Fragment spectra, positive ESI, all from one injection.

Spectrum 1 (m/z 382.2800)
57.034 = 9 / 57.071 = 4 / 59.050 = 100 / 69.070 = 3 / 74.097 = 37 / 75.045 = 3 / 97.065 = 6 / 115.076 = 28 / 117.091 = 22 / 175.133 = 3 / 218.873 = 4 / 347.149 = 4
The ion is C18H40NO7+. Likely class: Organooxygen compounds. It comes off at 336 s.
Peak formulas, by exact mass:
- 117.091: C6H13O2+
- 115.076: C6H11O2+
- 97.065: C6H9O+
- 59.050: C3H7O+
- 57.034: C3H5O+

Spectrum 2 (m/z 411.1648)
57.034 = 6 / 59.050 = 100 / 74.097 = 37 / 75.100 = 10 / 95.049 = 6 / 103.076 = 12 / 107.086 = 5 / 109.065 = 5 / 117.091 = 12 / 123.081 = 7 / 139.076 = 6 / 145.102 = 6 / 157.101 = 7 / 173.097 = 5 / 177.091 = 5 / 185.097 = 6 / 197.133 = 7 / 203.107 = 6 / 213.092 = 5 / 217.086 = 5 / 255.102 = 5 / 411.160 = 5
Likely formula C20H26O9 ([M+H]+, ion C20H27O9+). It comes off at 339 s.
Peak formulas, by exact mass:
- 217.086: C13H13O3+
- 213.092: C14H13O2+
- 203.107: C13H15O2+
- 197.133: C15H17+
- 185.097: C13H13O+
- 177.091: C11H13O2+
- 173.097: C12H13O+
- 157.101: C12H13+
- 145.102: C11H13+
- 139.076: C8H11O2+
- 123.081: C8H11O+
- 117.091: C6H13O2+
- 109.065: C7H9O+
- 107.086: C8H11+
- 103.076: C5H11O2+
- 95.049: C6H7O+
- 59.050: C3H7O+
- 57.034: C3H5O+

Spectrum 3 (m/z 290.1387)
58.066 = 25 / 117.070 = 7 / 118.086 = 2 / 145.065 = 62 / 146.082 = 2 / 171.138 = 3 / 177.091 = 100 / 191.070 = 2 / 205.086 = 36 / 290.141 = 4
The ion is C16H20NO4+. It comes off at 322 s.
Peak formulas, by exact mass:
- 290.141: C16H20NO4+ (precursor)
- 205.086: C12H13O3+ (loss of C4H7NO)
- 177.091: C11H13O2+
- 145.065: C10H9O+
- 117.070: C9H9+
- 58.066: C3H8N+

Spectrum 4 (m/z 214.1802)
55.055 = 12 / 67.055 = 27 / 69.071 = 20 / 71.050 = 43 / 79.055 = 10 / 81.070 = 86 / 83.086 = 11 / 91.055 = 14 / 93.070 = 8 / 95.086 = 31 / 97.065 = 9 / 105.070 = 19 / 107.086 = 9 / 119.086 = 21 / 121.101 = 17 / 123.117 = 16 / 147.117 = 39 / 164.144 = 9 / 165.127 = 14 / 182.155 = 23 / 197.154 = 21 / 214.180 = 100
The ion is C12H24NO2+. It comes off at 416 s.
Peak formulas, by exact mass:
- 214.180: C12H24NO2+ (precursor)
- 197.154: C12H21O2+ (loss of NH3)
- 182.155: C11H20NO+ (loss of CH4O)
- 165.127: C11H17O+ (loss of CH7NO)
- 164.144: C11H18N+ (loss of CH6O2)
- 147.117: C11H15+ (loss of CH9NO2)
- 123.117: C9H15+ (loss of C3H9NO2)
- 121.101: C9H13+ (loss of C3H11NO2)
- 119.086: C9H11+ (loss of C3H13NO2)
- 107.086: C8H11+
- 105.070: C8H9+
- 97.065: C6H9O+
- 95.086: C7H11+
- 93.070: C7H9+
- 91.055: C7H7+
- 83.086: C6H11+
- 81.070: C6H9+
- 79.055: C6H7+
- 71.050: C4H7O+
- 69.071: C5H9+
- 67.055: C5H7+
- 55.055: C4H7+

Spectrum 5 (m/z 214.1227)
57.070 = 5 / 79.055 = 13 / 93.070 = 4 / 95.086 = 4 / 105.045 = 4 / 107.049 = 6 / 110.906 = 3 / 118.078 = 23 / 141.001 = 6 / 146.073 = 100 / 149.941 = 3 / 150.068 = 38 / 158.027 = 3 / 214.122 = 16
The ion is C14H16NO+. It comes off at 444 s.
Peak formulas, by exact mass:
- 214.122: C14H16NO+ (precursor)
- 146.073: C10H10O+•
- 118.078: C9H10+•
- 107.049: C7H7O+
- 79.055: C6H7+
- 57.070: C4H9+

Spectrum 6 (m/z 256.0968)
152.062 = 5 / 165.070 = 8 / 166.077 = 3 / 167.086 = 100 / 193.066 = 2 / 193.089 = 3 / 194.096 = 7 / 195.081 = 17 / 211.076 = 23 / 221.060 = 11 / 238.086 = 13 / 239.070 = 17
The ion is C15H14NO3+. It comes off at 418 s.
Peak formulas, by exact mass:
- 239.070: C15H11O3+ (loss of NH3)
- 238.086: C15H12NO2+ (loss of H2O)
- 221.060: C15H9O2+ (loss of H2O + NH3)
- 211.076: C14H11O2+ (loss of CH3NO)
- 195.081: C14H11O+ (loss of CH3NO2)
- 194.096: C14H12N+ (loss of CH2O3)
- 167.086: C13H11+ (loss of C2H3NO3)
- 165.070: C13H9+ (loss of C2H5NO3)

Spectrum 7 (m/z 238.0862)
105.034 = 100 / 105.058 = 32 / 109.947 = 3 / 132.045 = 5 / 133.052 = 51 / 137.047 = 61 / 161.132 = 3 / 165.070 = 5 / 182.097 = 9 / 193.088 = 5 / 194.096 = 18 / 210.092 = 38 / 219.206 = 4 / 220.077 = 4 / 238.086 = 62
The ion is C15H12NO2+. It comes off at 418 s.
Peak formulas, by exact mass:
- 238.086: C15H12NO2+ (precursor)
- 210.092: C14H12NO+ (loss of CO)
- 194.096: C14H12N+ (loss of CO2)
- 182.097: C13H12N+ (loss of C2O2)
- 165.070: C13H9+ (loss of C2H3NO2)
- 137.047: C7H7NO2+•
- 133.052: C8H7NO+•
- 132.045: C8H6NO+
- 105.058: C7H7N+•
- 105.034: C7H5O+

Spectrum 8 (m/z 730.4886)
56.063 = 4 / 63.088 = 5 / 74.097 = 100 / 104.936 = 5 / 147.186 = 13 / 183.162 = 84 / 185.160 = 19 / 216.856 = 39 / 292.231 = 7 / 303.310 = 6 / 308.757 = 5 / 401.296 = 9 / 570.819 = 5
Unassigned. It comes off at 452 s.

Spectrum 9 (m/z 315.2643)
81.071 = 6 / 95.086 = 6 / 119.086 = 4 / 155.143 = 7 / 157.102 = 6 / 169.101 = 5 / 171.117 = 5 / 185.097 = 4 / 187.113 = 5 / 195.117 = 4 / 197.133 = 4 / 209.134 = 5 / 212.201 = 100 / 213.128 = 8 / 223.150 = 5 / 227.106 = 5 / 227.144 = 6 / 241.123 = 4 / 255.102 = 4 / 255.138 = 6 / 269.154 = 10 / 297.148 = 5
Likely formula C17H34N2O3 ([M+H]+, ion C17H35N2O3+). Likely class: Carboxylic acids and derivatives. It comes off at 378 s.
Ranked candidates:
- 2-[3-(decanoylamino)propyl-dimethylazaniumyl]acetate, CCCCCCCCCC(=O)NCCC[N+](C)(C)CC(=O)[O-] as [M+H]+ 0.19
- carboxymethyl-[3-(decanoylamino)propyl]-dimethylazanium, CCCCCCCCCC(=O)NCCC[N+](C)(C)CC(=O)O as [M]+ 0.08
- not listed 0.73
Peak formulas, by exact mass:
- 212.201: C13H26NO+
- 171.117: C13H15+
- 169.101: C13H13+
- 157.102: C12H13+
- 155.143: C10H19O+
- 119.086: C9H11+
- 95.086: C7H11+
- 81.071: C6H9+

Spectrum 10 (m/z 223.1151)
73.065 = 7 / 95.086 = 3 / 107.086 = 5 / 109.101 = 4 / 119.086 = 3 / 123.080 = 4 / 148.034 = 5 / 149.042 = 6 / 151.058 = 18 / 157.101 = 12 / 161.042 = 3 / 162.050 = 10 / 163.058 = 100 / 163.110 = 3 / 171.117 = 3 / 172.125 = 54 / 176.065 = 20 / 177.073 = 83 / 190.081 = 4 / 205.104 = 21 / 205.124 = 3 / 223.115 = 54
Likely formula C13H18OS ([M+H]+, ion C13H19OS+). Likely class: Thiophenols. It comes off at 427 s.
Peak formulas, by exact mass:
- 223.115: C13H19OS+ (precursor)
- 205.104: C13H17S+ (loss of H2O)
- 177.073: C11H13S+ (loss of C2H6O)
- 176.065: C11H12S+•
- 172.125: C13H16+•
- 163.058: C10H11S+ (loss of C3H8O)
- 162.050: C10H10S+•
- 157.101: C12H13+ (loss of CH6OS)
- 151.058: C9H11S+ (loss of C4H8O)
- 149.042: C9H9S+ (loss of C4H10O)
- 123.080: C8H11O+
- 109.101: C8H13+
- 107.086: C8H11+
- 73.065: C4H9O+

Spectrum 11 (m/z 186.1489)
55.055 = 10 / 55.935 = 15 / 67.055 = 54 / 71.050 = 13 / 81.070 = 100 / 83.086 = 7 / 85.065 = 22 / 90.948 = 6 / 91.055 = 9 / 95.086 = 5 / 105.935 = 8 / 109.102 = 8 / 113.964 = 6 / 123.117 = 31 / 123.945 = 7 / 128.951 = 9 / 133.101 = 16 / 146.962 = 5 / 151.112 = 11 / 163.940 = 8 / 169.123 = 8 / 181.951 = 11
The ion is C10H20NO2+. It comes off at 360 s.
Peak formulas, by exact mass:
- 169.123: C10H17O2+ (loss of NH3)
- 151.112: C10H15O+ (loss of H2O + NH3)
- 133.101: C10H13+ (loss of 2 H2O + NH3)
- 123.117: C9H15+ (loss of CH5NO2)
- 109.102: C8H13+ (loss of C2H7NO2)
- 95.086: C7H11+ (loss of C3H9NO2)
- 91.055: C7H7+ (loss of C3H13NO2)
- 85.065: C5H9O+
- 83.086: C6H11+
- 81.070: C6H9+
- 71.050: C4H7O+
- 67.055: C5H7+
- 55.055: C4H7+

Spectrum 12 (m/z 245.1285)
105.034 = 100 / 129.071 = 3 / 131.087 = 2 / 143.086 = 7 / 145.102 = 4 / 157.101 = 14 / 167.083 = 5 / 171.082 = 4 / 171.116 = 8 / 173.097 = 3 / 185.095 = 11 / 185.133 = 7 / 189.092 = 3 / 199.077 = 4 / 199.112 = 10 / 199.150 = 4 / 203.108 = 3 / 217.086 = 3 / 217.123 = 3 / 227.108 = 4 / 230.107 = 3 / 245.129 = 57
Likely formula C14H16N2O2 ([M+H]+, ion C14H17N2O2+). It comes off at 309 s.
Peak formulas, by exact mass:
- 245.129: C14H17N2O2+ (precursor)
- 171.116: C13H15+ (loss of CH2N2O2)
- 157.101: C12H13+ (loss of C2H4N2O2)
- 145.102: C11H13+
- 143.086: C11H11+
- 105.034: C7H5O+

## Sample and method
Source given for the study: environmental samples
MS platform: Q Exactive HF
Preparation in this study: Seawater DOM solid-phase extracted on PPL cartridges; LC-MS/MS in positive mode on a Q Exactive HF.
This injection: extract: PPL solid-phase extraction; material: seawater dissolved organic matter; setting: ocean cast 12; method: LC-MS/MS positive mode, Q Exactive HF
Data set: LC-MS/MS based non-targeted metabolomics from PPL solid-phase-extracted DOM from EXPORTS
Tags: DOM, LC-MS/MS
